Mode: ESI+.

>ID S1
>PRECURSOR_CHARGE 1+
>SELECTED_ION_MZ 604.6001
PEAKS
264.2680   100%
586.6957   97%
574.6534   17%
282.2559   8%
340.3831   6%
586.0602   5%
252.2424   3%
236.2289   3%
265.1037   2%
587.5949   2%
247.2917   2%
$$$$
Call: Lipid: Cer 18:1;O2/22:0 (C40H79NO3, [M+H-H2O]+). Retention time: 63.9 min.
Fragment ions: 264.2680 C18H34N+

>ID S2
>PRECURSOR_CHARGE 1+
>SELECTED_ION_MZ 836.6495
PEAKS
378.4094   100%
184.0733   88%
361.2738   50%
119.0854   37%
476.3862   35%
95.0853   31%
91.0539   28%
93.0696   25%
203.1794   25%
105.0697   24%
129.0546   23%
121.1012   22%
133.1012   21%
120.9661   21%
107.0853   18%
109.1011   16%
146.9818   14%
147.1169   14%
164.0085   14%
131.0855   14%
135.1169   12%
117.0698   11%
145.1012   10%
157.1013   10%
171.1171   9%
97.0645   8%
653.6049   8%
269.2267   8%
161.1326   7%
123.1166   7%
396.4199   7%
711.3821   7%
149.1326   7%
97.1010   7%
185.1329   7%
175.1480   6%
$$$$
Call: Ion formula C49H91NO7P+; adduct and structure open. (p = 0.98). Retention time: 65.5 min.
Fragment ions: 476.3862 C26H55NO4P+; 396.4199 C26H54NO+; 378.4094 C26H52N+; 361.2738 C23H37O3+; 269.2267 C20H29+; 203.1794 C15H23+; 185.1329 C14H17+; 184.0733 C5H15NO4P+; 175.1480 C13H19+; 171.1171 C13H15+; 161.1326 C12H17+; 157.1013 C12H13+; 149.1326 C11H17+; 147.1169 C11H15+; 145.1012 C11H13+; 135.1169 C10H15+; 133.1012 C10H13+; 131.0855 C10H11+; 129.0546 C6H9O3+; 123.1166 C9H15+; 121.1012 C9H13+; 119.0854 C9H11+; 117.0698 C9H9+; 109.1011 C8H13+; 107.0853 C8H11+; 105.0697 C8H9+; 97.1010 C7H13+; 97.0645 C6H9O+; 95.0853 C7H11+; 93.0696 C7H9+; 91.0539 C7H7+

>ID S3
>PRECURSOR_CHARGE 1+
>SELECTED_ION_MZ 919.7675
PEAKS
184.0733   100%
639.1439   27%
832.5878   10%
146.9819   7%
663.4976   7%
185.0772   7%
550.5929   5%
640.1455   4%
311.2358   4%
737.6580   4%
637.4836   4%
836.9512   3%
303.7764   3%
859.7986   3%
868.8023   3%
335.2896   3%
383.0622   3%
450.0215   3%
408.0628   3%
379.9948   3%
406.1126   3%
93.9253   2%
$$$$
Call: Unassigned. Retention time: 67.2 min.

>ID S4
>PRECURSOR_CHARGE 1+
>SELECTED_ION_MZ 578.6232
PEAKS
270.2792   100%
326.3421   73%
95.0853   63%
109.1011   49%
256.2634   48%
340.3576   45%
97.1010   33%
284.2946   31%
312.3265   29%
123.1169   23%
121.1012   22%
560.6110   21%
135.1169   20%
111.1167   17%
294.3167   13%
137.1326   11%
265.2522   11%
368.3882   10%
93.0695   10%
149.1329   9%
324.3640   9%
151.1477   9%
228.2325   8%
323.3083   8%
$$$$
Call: Likely formula C39H79NO ([M+H]+, ion C39H80NO+). Likely class: Fatty Acyls. (p = 0.97). Retention time: 67.8 min.
Fragment ions: 560.6110 C39H78N+; 368.3882 C24H50NO+; 340.3576 C22H46NO+; 326.3421 C21H44NO+; 324.3640 C22H46N+; 312.3265 C20H42NO+; 294.3167 C20H40N+; 284.2946 C18H38NO+; 270.2792 C17H36NO+; 265.2522 C18H33O+; 256.2634 C16H34NO+; 228.2325 C14H30NO+; 151.1477 C11H19+; 149.1329 C11H17+; 137.1326 C10H17+; 135.1169 C10H15+; 123.1169 C9H15+; 121.1012 C9H13+; 111.1167 C8H15+; 109.1011 C8H13+; 97.1010 C7H13+; 95.0853 C7H11+; 93.0695 C7H9+
Ranked candidates for C39H79NO [M+H]+: N-octadecylhenicosanamide, CCCCCCCCCCCCCCCCCCCCC(=O)NCCCCCCCCCCCCCCCCCC: 0.15; nonatriacontanamide, CCCCCCCCCCCCCCCCCCCCCCCCCCCCCCCCCCCCCCC(N)=O: 0.09; something else: 0.76

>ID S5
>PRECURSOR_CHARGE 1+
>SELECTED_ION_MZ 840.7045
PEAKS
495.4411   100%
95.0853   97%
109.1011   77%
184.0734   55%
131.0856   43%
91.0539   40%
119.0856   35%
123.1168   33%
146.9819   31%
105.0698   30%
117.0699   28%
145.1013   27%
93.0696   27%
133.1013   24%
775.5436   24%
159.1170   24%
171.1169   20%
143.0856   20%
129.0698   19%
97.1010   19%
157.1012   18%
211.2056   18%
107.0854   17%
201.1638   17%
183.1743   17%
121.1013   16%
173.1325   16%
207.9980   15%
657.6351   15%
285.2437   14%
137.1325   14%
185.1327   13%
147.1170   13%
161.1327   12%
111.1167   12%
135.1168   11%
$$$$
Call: triacylglycerol; TG 50:6; C53H90O6; [M+NH4]+. Sum composition; the individual chains are not resolved. Retention time: 68.4 min.
Fragment ions: 657.6351 C48H81+; 495.4411 C31H59O4+; 285.2437 C17H33O3+; 211.2056 C14H27O+; 201.1638 C15H21+; 185.1327 C14H17+; 183.1743 C12H23O+; 173.1325 C13H17+; 171.1169 C13H15+; 161.1327 C12H17+; 159.1170 C12H15+; 157.1012 C12H13+; 147.1170 C11H15+; 145.1013 C11H13+; 143.0856 C11H11+; 137.1325 C10H17+; 135.1168 C10H15+; 133.1013 C10H13+; 131.0856 C10H11+; 129.0698 C10H9+; 123.1168 C9H15+; 121.1013 C9H13+; 119.0856 C9H11+; 117.0699 C9H9+; 111.1167 C8H15+; 109.1011 C8H13+; 107.0854 C8H11+; 105.0698 C8H9+; 97.1010 C7H13+; 95.0853 C7H11+; 93.0696 C7H9+; 91.0539 C7H7+

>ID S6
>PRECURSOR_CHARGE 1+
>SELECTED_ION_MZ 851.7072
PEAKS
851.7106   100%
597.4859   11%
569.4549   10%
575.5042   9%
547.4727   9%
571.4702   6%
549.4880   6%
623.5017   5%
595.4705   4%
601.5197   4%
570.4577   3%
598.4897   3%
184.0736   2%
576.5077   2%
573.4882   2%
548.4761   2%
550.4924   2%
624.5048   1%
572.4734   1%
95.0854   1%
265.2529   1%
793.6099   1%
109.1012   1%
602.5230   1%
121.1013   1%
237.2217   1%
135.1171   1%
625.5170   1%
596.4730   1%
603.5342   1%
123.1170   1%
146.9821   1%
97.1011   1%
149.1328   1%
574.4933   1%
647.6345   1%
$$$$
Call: Likely formula C53H96O6 ([M+Na]+, ion C53H96NaO6+). (p = 0.94). Retention time: 69.8 min.
Fragment ions: 851.7106 precursor; 623.5017 C39H68NaO4+; 595.4705 C37H64NaO4+; 265.2529 C18H33O+; 237.2217 C16H29O+; 184.0736 C9H12O4+•; 149.1328 C11H17+; 135.1171 C10H15+; 123.1170 C9H15+; 121.1013 C9H13+; 109.1012 C8H13+; 97.1011 C7H13+; 95.0854 C7H11+

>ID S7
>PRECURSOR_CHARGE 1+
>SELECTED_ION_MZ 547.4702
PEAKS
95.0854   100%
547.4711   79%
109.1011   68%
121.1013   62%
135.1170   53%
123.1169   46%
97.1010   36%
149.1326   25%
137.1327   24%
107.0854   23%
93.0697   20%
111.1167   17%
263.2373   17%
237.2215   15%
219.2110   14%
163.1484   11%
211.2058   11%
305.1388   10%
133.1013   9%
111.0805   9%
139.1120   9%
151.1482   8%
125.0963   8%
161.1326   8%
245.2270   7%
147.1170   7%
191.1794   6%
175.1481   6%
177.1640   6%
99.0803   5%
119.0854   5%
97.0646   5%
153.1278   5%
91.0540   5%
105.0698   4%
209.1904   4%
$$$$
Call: Ion formula C35H63O4+; adduct and structure open. (p = 0.97). Retention time: 69.9 min.
Fragment ions: 547.4711 precursor; 263.2373 C18H31O+; 245.2270 C18H29+; 237.2215 C16H29O+; 219.2110 C16H27+; 211.2058 C14H27O+; 209.1904 C14H25O+; 191.1794 C14H23+; 177.1640 C13H21+; 175.1481 C13H19+; 163.1484 C12H19+; 161.1326 C12H17+; 153.1278 C10H17O+; 151.1482 C11H19+; 149.1326 C11H17+; 147.1170 C11H15+; 139.1120 C9H15O+; 137.1327 C10H17+; 135.1170 C10H15+; 133.1013 C10H13+; 125.0963 C8H13O+; 123.1169 C9H15+; 121.1013 C9H13+; 119.0854 C9H11+; 111.1167 C8H15+; 111.0805 C7H11O+; 109.1011 C8H13+; 107.0854 C8H11+; 105.0698 C8H9+; 99.0803 C6H11O+; 97.1010 C7H13+; 97.0646 C6H9O+; 95.0854 C7H11+; 93.0697 C7H9+; 91.0540 C7H7+

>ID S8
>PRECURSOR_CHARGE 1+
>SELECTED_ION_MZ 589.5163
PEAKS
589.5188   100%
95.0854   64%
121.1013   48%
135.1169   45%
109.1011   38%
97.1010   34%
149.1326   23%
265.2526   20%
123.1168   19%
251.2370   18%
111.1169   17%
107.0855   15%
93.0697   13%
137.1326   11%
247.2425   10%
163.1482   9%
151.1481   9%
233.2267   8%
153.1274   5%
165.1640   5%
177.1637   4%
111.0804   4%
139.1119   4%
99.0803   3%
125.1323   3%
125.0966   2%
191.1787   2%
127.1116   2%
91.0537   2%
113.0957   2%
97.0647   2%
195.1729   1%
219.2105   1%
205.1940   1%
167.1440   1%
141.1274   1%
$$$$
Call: Likely formula C38H70O5 ([M+H-H2O]+, ion C38H69O4+). Likely class: Glycerolipids. (p = 0.94). Retention time: 71.0 min.
Fragment ions: 589.5188 precursor; 265.2526 C18H33O+; 251.2370 C17H31O+; 247.2425 C18H31+; 233.2267 C17H29+; 177.1637 C13H21+; 165.1640 C12H21+; 163.1482 C12H19+; 153.1274 C10H17O+; 151.1481 C11H19+; 149.1326 C11H17+; 139.1119 C9H15O+; 137.1326 C10H17+; 135.1169 C10H15+; 125.1323 C9H17+; 123.1168 C9H15+; 121.1013 C9H13+; 111.1169 C8H15+; 111.0804 C7H11O+; 109.1011 C8H13+; 107.0855 C8H11+; 99.0803 C6H11O+; 97.1010 C7H13+; 95.0854 C7H11+; 93.0697 C7H9+

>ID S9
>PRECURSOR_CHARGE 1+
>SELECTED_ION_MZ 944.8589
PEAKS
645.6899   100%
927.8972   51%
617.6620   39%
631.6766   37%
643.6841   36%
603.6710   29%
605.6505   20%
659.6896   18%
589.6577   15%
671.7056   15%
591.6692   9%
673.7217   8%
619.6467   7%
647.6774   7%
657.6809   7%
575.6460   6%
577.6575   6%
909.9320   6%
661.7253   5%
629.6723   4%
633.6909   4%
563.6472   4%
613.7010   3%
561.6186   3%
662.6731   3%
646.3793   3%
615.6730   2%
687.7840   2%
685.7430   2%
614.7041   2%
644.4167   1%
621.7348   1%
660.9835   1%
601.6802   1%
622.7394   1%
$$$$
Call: Ion formula C60H114NO6+; adduct and structure open. (p = 0.91). Retention time: 72.4 min.
Fragment ions: 673.7217 C47H93O+; 671.7056 C47H91O+; 661.7253 C46H93O+; 645.6899 C45H89O+; 633.6909 C44H89O+; 631.6766 C44H87O+; 617.6620 C43H85O+; 563.6472 C40H83+

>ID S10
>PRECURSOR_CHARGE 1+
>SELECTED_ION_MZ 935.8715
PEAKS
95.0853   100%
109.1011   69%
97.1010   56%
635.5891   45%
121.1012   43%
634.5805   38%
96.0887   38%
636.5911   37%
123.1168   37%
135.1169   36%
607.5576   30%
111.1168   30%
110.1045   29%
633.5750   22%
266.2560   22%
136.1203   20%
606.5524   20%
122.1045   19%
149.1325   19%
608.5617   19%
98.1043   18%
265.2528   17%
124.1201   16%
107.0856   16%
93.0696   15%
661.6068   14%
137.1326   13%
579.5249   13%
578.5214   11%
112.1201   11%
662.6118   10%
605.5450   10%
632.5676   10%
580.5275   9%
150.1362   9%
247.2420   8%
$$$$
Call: Best formula C58H111NO6 as [M+NH4]+; not identified further. Retention time: 72.6 min.
Fragment ions: 662.6118 C42H80NO4+; 661.6068 C38H81N2O6+; 636.5911 C40H78NO4+; 634.5805 C40H76NO4+; 633.5750 C36H77N2O6+; 608.5617 C38H74NO4+; 605.5450 C34H73N2O6+; 580.5275 C36H70NO4+; 265.2528 C18H33O+; 247.2420 C18H31+; 149.1325 C11H17+; 137.1326 C10H17+; 135.1169 C10H15+; 123.1168 C9H15+; 121.1012 C9H13+; 111.1168 C8H15+; 109.1011 C8H13+; 107.0856 C8H11+; 97.1010 C7H13+; 95.0853 C7H11+; 93.0696 C7H9+

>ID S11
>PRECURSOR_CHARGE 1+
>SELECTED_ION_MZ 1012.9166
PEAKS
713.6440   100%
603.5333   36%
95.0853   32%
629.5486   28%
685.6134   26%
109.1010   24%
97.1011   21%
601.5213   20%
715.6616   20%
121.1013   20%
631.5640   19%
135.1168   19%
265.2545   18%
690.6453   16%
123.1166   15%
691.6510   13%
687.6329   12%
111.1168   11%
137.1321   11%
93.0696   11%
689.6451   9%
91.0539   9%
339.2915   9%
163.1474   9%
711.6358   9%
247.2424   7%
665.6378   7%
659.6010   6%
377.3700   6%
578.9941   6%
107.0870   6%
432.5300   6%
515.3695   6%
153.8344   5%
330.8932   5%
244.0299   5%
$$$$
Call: Likely formula C65H118O6 ([M+NH4]+, ion C65H122NO6+). (p = 0.96). Retention time: 73.2 min.
Fragment ions: 715.6616 C47H87O4+; 713.6440 C47H85O4+; 689.6451 C45H85O4+; 685.6134 C45H81O4+; 659.6010 C43H79O4+; 631.5640 C41H75O4+; 629.5486 C41H73O4+; 603.5333 C39H71O4+; 601.5213 C39H69O4+; 247.2424 C18H31+; 163.1474 C12H19+; 137.1321 C10H17+; 135.1168 C10H15+; 123.1166 C9H15+; 121.1013 C9H13+; 111.1168 C8H15+; 109.1010 C8H13+; 97.1011 C7H13+; 95.0853 C7H11+; 93.0696 C7H9+; 91.0539 C7H7+

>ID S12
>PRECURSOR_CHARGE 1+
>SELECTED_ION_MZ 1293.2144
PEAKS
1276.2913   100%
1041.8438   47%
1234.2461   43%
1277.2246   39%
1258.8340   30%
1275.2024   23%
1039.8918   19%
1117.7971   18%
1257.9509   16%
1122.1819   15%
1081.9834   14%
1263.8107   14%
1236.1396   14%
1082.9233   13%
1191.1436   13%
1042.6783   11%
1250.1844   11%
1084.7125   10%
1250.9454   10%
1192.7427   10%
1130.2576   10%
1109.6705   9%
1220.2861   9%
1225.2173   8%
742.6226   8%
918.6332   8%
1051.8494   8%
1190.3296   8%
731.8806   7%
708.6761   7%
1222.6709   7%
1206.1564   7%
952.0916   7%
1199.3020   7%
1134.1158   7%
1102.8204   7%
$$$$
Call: Unknown. Retention time: 73.4 min.

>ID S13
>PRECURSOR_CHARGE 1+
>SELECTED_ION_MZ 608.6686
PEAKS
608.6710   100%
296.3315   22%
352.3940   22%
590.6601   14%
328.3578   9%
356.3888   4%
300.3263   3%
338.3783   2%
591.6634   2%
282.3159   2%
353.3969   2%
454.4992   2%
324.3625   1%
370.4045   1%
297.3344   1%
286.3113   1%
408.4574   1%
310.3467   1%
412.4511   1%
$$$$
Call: Likely formula C41H85NO ([M+H]+, ion C41H86NO+). (p = 0.74). Retention time: 74.0 min.
Fragment ions: 608.6710 precursor; 590.6601 C41H84N+; 454.4992 C30H64NO+; 370.4045 C24H52NO+; 356.3888 C23H50NO+; 352.3940 C24H50N+; 338.3783 C23H48N+; 328.3578 C21H46NO+; 324.3625 C22H46N+; 300.3263 C19H42NO+; 296.3315 C20H42N+; 282.3159 C19H40N+

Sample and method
Organism or sample type: Homo sapiens
Mass spectrometer: LTQ Orbitrap Velos
Material: Calu-3 2B4 cells
Treatment: MERS-CoV expressing RFP infection
Time: 12 hours
Method: lipidomics, positive mode
Title: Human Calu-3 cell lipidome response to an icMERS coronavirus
